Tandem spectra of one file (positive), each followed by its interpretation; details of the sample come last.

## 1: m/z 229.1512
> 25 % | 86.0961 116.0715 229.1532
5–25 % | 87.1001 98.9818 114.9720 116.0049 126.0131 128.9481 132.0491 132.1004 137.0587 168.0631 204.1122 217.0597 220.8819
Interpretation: Unknown. Eluted at 92 s.

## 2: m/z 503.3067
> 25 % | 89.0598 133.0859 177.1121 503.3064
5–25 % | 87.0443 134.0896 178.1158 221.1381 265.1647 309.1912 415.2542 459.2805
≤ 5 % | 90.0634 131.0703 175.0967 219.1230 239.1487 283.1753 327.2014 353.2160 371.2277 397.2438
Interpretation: Putatively undecaethylene glycol (C22H46O12, [M+H]+): OCCOCCOCCOCCOCCOCCOCCOCCOCCOCCOCCO No standard was run, so an isomer is possible. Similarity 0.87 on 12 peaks. Eluted at 168 s.
Fragment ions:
- 87.0443: C4H7O2+
- 89.0598: C4H9O2+ (piece *CCOCCO)
- 131.0703: C6H11O3+
- 175.0967: C8H15O4+
- 177.1121: C8H17O4+ (piece *CCOCCOCCOCCO)
- 221.1381: C10H21O5+ (piece *CCOCCOCCOCCOCCO)
- 239.1487: C10H23O6+ (piece *OCCOCCOCCOCCOCCO)
- 265.1647: C12H25O6+ (piece *CCOCCOCCOCCOCCOCCO)
- 283.1753: C12H27O7+ (piece *OCCOCCOCCOCCOCCOCCO)
- 327.2014: C14H31O8+ (piece *OCCOCCOCCOCCOCCOCCOCCO)
- 459.2805: C20H43O11+
- 503.3064: C22H47O12+ precursor

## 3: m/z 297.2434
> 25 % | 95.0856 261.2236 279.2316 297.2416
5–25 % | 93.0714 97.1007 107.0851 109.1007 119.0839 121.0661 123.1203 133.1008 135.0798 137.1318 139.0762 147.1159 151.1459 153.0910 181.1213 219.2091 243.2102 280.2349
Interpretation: The ion is C18H33O3+. Eluted at 302 s.
Fragment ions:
- 95.0856: C7H11+
- 97.1007: C7H13+
- 107.0851: C8H11+
- 109.1007: C8H13+
- 135.0798: C9H11O+
- 137.1318: C10H17+
- 147.1159: C11H15+
- 153.0910: C9H13O2+
- 181.1213: C11H17O2+
- 219.2091: C16H27+
- 243.2102: C18H27+
- 279.2316: C18H31O2+
- 297.2416: C18H33O3+ precursor

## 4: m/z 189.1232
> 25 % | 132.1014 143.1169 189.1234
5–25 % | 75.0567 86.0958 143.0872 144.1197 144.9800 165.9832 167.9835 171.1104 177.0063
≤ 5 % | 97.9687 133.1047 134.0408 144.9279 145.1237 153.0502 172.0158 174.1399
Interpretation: Neutral formula C8H16N2O3 ([M+H]+); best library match Gly-Leu, SMILES CC(C)CC(NC(=O)CN)C(=O)O. Isomers are not excluded. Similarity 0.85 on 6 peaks. Eluted at 53 s.
Fragment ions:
- 86.0958: C5H12N+
- 132.1014: C6H14NO2+
- 143.1169: C7H15N2O+
- 189.1234: C8H17N2O3+ precursor

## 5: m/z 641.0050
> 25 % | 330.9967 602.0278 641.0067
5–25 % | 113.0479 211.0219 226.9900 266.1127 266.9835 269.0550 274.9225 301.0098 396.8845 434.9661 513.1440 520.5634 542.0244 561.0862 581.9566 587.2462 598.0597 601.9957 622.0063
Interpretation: No annotation. Eluted at 75 s.

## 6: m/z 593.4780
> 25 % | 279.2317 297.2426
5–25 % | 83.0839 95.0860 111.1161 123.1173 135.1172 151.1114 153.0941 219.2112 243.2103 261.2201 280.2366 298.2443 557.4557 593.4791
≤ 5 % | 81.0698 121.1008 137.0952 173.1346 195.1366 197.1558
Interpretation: The ion is C36H65O6+. Eluted at 304 s.
Fragment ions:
- 81.0698: C6H9+
- 95.0860: C7H11+
- 111.1161: C8H15+
- 121.1008: C9H13+
- 123.1173: C9H15+
- 135.1172: C10H15+
- 137.0952: C9H13O+
- 151.1114: C10H15O+
- 195.1366: C12H19O2+
- 219.2112: C16H27+
- 243.2103: C18H27+
- 261.2201: C18H29O+
- 279.2317: C18H31O2+
- 297.2426: C18H33O3+
- 557.4557: C36H61O4+
- 593.4791: C36H65O6+ precursor

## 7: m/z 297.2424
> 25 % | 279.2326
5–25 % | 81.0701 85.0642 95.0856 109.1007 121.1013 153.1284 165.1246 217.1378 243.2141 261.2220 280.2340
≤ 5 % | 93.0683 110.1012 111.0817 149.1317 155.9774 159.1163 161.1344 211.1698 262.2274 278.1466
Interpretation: The ion is C18H33O3+. Eluted at 288 s.
Fragment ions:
- 81.0701: C6H9+
- 85.0642: C5H9O+
- 95.0856: C7H11+
- 109.1007: C8H13+
- 121.1013: C9H13+
- 149.1317: C11H17+
- 159.1163: C12H15+
- 261.2220: C18H29O+
- 279.2326: C18H31O2+

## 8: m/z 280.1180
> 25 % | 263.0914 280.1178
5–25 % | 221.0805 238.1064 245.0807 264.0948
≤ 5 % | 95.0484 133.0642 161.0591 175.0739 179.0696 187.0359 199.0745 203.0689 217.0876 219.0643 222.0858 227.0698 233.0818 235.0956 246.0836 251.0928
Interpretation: The ion is C14H18NO5+. Eluted at 210 s.
Fragment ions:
- 161.0591: C10H9O2+
- 179.0696: C10H11O3+
- 199.0745: C13H11O2+
- 203.0689: C12H11O3+
- 219.0643: C12H11O4+
- 221.0805: C12H13O4+
- 227.0698: C14H11O3+
- 238.1064: C12H16NO4+
- 245.0807: C14H13O4+
- 263.0914: C14H15O5+
- 280.1178: C14H18NO5+ precursor

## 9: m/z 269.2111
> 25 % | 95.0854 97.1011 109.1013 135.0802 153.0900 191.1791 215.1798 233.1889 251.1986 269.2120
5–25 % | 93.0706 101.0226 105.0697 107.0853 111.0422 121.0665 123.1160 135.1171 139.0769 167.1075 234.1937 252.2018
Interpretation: The ion is C16H29O3+. Eluted at 272 s.
Fragment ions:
- 93.0706: C7H9+
- 95.0854: C7H11+
- 97.1011: C7H13+
- 101.0226: C4H5O3+
- 105.0697: C8H9+
- 107.0853: C8H11+
- 109.1013: C8H13+
- 123.1160: C9H15+
- 135.0802: C9H11O+
- 135.1171: C10H15+
- 153.0900: C9H13O2+
- 191.1791: C14H23+
- 215.1798: C16H23+
- 233.1889: C16H25O+
- 251.1986: C16H27O2+
- 269.2120: C16H29O3+ precursor

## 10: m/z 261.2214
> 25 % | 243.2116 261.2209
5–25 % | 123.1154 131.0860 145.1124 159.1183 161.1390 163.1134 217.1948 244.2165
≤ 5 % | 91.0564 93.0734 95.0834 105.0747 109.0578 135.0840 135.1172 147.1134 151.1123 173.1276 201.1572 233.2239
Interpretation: The ion is C18H29O+. Eluted at 304 s.
Fragment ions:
- 131.0860: C10H11+
- 135.1172: C10H15+
- 151.1123: C10H15O+
- 217.1948: C16H25+
- 243.2116: C18H27+
- 261.2209: C18H29O+ precursor

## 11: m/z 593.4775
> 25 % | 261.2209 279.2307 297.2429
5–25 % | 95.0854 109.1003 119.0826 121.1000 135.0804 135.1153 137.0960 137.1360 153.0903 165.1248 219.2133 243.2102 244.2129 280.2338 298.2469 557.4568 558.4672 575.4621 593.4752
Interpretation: The ion is C36H65O6+. Eluted at 303 s.
Fragment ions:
- 95.0854: C7H11+
- 109.1003: C8H13+
- 121.1000: C9H13+
- 135.0804: C9H11O+
- 137.0960: C9H13O+
- 153.0903: C9H13O2+
- 243.2102: C18H27+
- 261.2209: C18H29O+
- 279.2307: C18H31O2+
- 297.2429: C18H33O3+
- 557.4568: C36H61O4+
- 575.4621: C36H63O5+
- 593.4752: C36H65O6+ precursor

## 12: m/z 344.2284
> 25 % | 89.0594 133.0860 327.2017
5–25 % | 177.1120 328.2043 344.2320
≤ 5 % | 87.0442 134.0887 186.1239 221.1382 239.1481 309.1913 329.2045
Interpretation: heptaethylene glycol, OCCOCCOCCOCCOCCOCCOCCO; C14H30O8, [M+NH4]+. No standard was run. Likely class: Organooxygen compounds. Eluted at 139 s.
Candidates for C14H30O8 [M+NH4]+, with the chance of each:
- heptaethylene glycol, OCCOCCOCCOCCOCCOCCOCCO (97%)
- not listed (3%)
Fragment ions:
- 89.0594: C4H9O2+ (piece *CCOCCO)
- 177.1120: C8H17O4+ (piece *CCOCCOCCOCCO)
- 327.2017: C14H31O8+

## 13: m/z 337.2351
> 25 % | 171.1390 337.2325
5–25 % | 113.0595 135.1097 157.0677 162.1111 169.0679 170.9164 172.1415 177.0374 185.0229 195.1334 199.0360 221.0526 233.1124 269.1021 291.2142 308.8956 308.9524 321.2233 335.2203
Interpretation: Unknown. Eluted at 289 s.

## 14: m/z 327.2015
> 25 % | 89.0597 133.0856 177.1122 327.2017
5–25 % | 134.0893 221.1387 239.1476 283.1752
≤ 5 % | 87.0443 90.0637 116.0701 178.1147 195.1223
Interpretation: The ion is C14H31O8+. Eluted at 141 s.
Fragment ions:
- 89.0597: C4H9O2+
- 177.1122: C8H17O4+
- 221.1387: C10H21O5+
- 239.1476: C10H23O6+
- 283.1752: C12H27O7+
- 327.2017: C14H31O8+ precursor

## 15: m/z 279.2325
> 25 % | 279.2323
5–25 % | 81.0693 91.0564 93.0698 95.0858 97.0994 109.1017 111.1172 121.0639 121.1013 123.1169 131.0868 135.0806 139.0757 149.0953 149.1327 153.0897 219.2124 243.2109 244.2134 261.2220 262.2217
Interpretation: The ion is C18H31O2+. Eluted at 303 s.
Fragment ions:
- 81.0693: C6H9+
- 93.0698: C7H9+
- 95.0858: C7H11+
- 109.1017: C8H13+
- 111.1172: C8H15+
- 121.0639: C8H9O+
- 121.1013: C9H13+
- 123.1169: C9H15+
- 135.0806: C9H11O+
- 139.0757: C8H11O2+
- 149.0953: C10H13O+
- 149.1327: C11H17+
- 153.0897: C9H13O2+
- 243.2109: C18H27+
- 261.2220: C18H29O+
- 279.2323: C18H31O2+ precursor

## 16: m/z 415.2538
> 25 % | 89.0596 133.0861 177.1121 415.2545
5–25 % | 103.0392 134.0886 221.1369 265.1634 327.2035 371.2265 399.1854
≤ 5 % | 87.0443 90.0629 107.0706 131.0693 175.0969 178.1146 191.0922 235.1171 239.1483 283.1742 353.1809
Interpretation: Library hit: Nonaethylene glycol; C18H38O10; [M+H]+; C(O)COCCOCCOCCOCCOCCOCCOCCOCCO. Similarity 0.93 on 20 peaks. Eluted at 155 s.
Fragment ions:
- 87.0443: C4H7O2+
- 89.0596: C4H9O2+ (piece *CCOCCO)
- 107.0706: C4H11O3+ (piece *OCCOCCO)
- 131.0693: C6H11O3+
- 175.0969: C8H15O4+
- 177.1121: C8H17O4+ (piece *CCOCCOCCOCCO)
- 221.1369: C10H21O5+ (piece *CCOCCOCCOCCOCCO)
- 239.1483: C10H23O6+ (piece *OCCOCCOCCOCCOCCO)
- 265.1634: C12H25O6+ (piece *CCOCCOCCOCCOCCOCCO)
- 283.1742: C12H27O7+ (piece *OCCOCCOCCOCCOCCOCCO)
- 371.2265: C16H35O9+
- 415.2545: C18H39O10+ precursor

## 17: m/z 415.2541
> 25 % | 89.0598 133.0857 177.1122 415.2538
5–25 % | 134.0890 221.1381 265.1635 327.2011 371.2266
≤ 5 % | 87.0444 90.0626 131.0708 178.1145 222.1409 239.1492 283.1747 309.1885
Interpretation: [M+H]+ of Nonaethylene glycol (C18H38O10); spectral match. O(CCOCCO)CCOCCOCCOCCOCCOCCOCCO. Eluted at 158 s.
Fragment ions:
- 87.0444: C4H7O2+
- 89.0598: C4H9O2+ (piece *CCOCCO)
- 131.0708: C6H11O3+
- 177.1122: C8H17O4+ (piece *CCOCCOCCOCCO)
- 221.1381: C10H21O5+ (piece *CCOCCOCCOCCOCCO)
- 239.1492: C10H23O6+ (piece *OCCOCCOCCOCCOCCO)
- 265.1635: C12H25O6+ (piece *CCOCCOCCOCCOCCOCCO)
- 283.1747: C12H27O7+ (piece *OCCOCCOCCOCCOCCOCCO)
- 309.1885: C14H29O7+ (piece *CCOCCOCCOCCOCCOCCOCCO)
- 327.2011: C14H31O8+ (piece *OCCOCCOCCOCCOCCOCCOCCO)
- 371.2266: C16H35O9+
- 415.2538: C18H39O10+ precursor

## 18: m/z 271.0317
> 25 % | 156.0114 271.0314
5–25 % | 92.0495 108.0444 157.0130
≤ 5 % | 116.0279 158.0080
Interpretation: C9H10N4O2S2, seen as [M+H]+. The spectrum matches sulfamethizole, Cc1nnc(NS(=O)(=O)c2ccc(N)cc2)s1 (MSI level 2). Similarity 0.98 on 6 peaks. Eluted at 149 s.
Fragment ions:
- 92.0495: C6H6N+ (piece *c1ccc(N)cc1)
- 108.0444: C6H6NO+
- 116.0279: C3H6N3S+
- 156.0114: C6H6NO2S+ (piece *S(=O)(=O)c1ccc(N)cc1)
- 158.0080: C6H8NS2+
- 271.0314: C9H11N4O2S2+ precursor

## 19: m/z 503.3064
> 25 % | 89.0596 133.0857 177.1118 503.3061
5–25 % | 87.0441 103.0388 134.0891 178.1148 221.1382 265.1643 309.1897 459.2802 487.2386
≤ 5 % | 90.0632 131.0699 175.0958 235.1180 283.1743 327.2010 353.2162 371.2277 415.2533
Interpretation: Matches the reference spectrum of undecaethylene glycol. Formula C22H46O12, ion [M+H]+, structure OCCOCCOCCOCCOCCOCCOCCOCCOCCOCCOCCO. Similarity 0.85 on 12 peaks. Eluted at 167 s.
Fragment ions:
- 87.0441: C4H7O2+
- 89.0596: C4H9O2+ (piece *CCOCCO)
- 131.0699: C6H11O3+
- 175.0958: C8H15O4+
- 177.1118: C8H17O4+ (piece *CCOCCOCCOCCO)
- 221.1382: C10H21O5+ (piece *CCOCCOCCOCCOCCO)
- 265.1643: C12H25O6+ (piece *CCOCCOCCOCCOCCOCCO)
- 283.1743: C12H27O7+ (piece *OCCOCCOCCOCCOCCOCCO)
- 327.2010: C14H31O8+ (piece *OCCOCCOCCOCCOCCOCCOCCO)
- 503.3061: C22H47O12+ precursor

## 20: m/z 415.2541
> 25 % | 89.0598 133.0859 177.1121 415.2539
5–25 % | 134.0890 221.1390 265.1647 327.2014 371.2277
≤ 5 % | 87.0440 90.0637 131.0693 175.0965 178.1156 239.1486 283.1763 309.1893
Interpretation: Putatively Nonaethylene glycol (C18H38O10, [M+H]+): OCCOCCOCCOCCOCCOCCOCCOCCOCCO. Eluted at 156 s.
Fragment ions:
- 87.0440: C4H7O2+
- 89.0598: C4H9O2+ (piece *CCOCCO)
- 131.0693: C6H11O3+
- 175.0965: C8H15O4+
- 177.1121: C8H17O4+ (piece *CCOCCOCCOCCO)
- 221.1390: C10H21O5+ (piece *CCOCCOCCOCCOCCO)
- 239.1486: C10H23O6+ (piece *OCCOCCOCCOCCOCCO)
- 265.1647: C12H25O6+ (piece *CCOCCOCCOCCOCCOCCO)
- 283.1763: C12H27O7+ (piece *OCCOCCOCCOCCOCCOCCO)
- 309.1893: C14H29O7+ (piece *CCOCCOCCOCCOCCOCCOCCO)
- 327.2014: C14H31O8+ (piece *OCCOCCOCCOCCOCCOCCOCCO)
- 371.2277: C16H35O9+
- 415.2539: C18H39O10+ precursor

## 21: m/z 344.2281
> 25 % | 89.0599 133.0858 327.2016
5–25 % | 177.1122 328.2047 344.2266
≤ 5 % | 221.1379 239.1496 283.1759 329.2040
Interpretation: heptaethylene glycol, OCCOCCOCCOCCOCCOCCOCCO; C14H30O8, [M+NH4]+. No standard was run. Eluted at 140 s.
Candidates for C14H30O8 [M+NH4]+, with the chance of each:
- heptaethylene glycol, OCCOCCOCCOCCOCCOCCOCCO (97%)
- not listed (3%)
Fragment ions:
- 89.0599: C4H9O2+ (piece *CCOCCO)
- 177.1122: C8H17O4+ (piece *CCOCCOCCOCCO)
- 327.2016: C14H31O8+
- 344.2266: C14H34NO8+ precursor

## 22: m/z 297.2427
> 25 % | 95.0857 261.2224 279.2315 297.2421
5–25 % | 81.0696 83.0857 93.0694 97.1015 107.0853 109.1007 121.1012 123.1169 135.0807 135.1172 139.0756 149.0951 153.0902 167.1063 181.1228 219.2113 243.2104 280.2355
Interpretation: The ion is C18H33O3+. Eluted at 303 s.
Fragment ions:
- 81.0696: C6H9+
- 83.0857: C6H11+
- 93.0694: C7H9+
- 95.0857: C7H11+
- 97.1015: C7H13+
- 107.0853: C8H11+
- 109.1007: C8H13+
- 121.1012: C9H13+
- 123.1169: C9H15+
- 135.0807: C9H11O+
- 135.1172: C10H15+
- 139.0756: C8H11O2+
- 149.0951: C10H13O+
- 153.0902: C9H13O2+
- 167.1063: C10H15O2+
- 181.1228: C11H17O2+
- 219.2113: C16H27+
- 243.2104: C18H27+
- 261.2224: C18H29O+
- 279.2315: C18H31O2+
- 297.2421: C18H33O3+ precursor

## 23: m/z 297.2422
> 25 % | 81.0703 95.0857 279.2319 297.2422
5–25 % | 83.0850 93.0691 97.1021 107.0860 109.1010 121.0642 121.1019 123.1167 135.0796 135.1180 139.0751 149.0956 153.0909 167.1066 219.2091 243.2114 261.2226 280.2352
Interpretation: The ion is C18H33O3+. Eluted at 303 s.
Fragment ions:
- 81.0703: C6H9+
- 83.0850: C6H11+
- 93.0691: C7H9+
- 95.0857: C7H11+
- 107.0860: C8H11+
- 109.1010: C8H13+
- 121.0642: C8H9O+
- 121.1019: C9H13+
- 123.1167: C9H15+
- 135.0796: C9H11O+
- 139.0751: C8H11O2+
- 149.0956: C10H13O+
- 153.0909: C9H13O2+
- 167.1066: C10H15O2+
- 219.2091: C16H27+
- 243.2114: C18H27+
- 279.2319: C18H31O2+
- 297.2422: C18H33O3+ precursor

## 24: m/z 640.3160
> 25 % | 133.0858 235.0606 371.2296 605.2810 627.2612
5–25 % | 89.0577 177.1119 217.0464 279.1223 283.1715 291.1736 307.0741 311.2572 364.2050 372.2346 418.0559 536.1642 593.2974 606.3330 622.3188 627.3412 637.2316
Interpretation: No annotation. Eluted at 279 s.

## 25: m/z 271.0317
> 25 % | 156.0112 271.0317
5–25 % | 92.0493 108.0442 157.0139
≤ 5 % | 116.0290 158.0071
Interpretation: Neutral formula C9H10N4O2S2 ([M+H]+); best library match sulfamethizole, SMILES Cc1nnc(NS(=O)(=O)c2ccc(N)cc2)s1. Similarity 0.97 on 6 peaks. Eluted at 150 s.
Fragment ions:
- 92.0493: C6H6N+ (piece *c1ccc(N)cc1)
- 108.0442: C6H6NO+
- 156.0112: C6H6NO2S+ (piece *S(=O)(=O)c1ccc(N)cc1)
- 271.0317: C9H11N4O2S2+ precursor

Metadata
Source: Homo sapiens
Mass spectrometer: maXis
Study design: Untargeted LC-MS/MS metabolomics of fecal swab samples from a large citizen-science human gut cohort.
Material: feces
Extract: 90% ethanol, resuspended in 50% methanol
Clinical group: unhealthy (not otherwise specified)
Project: AmericanGut3K dataset
Keywords: Fecal
